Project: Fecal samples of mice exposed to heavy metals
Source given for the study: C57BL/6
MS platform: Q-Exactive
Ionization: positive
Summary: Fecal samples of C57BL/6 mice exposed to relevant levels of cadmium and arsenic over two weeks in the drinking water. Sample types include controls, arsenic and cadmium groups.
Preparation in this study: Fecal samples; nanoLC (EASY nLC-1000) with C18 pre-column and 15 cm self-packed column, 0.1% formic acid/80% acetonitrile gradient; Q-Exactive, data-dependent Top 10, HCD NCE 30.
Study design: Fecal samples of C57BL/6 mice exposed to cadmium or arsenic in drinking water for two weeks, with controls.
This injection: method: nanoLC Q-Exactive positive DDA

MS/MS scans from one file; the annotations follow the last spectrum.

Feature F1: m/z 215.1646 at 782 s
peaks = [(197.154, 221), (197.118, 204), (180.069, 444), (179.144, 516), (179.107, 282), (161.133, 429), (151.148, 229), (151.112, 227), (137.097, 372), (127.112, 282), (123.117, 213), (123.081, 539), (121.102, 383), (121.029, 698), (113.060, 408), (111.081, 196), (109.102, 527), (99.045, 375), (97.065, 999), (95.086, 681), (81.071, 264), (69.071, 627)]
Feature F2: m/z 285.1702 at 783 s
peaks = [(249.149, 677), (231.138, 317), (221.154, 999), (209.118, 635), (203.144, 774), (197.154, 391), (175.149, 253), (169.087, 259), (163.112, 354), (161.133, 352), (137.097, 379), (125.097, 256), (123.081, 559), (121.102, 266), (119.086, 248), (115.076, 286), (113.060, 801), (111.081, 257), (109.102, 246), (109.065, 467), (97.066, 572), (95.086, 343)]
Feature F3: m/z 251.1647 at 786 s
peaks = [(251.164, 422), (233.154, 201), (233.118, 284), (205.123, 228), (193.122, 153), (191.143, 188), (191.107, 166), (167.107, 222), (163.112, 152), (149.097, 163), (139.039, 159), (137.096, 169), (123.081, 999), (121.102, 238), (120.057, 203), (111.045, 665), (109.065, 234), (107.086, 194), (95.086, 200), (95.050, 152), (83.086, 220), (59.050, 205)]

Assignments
F1 (215.1646): Assigned ions: 97.065 C6H9O+, 95.086 C7H11+, 69.071 C5H9+. Likely formula C12H22O3 ([M+H]+, ion C12H23O3+). (p = 0.97)
F2 (285.1702): Composition C15H25O5+; not identified further.
F3 (251.1647): Fragments: 123.081 C8H11O+, 111.045 C6H7O2+. Composition C15H23O3+; not identified further. (p = 1.00)
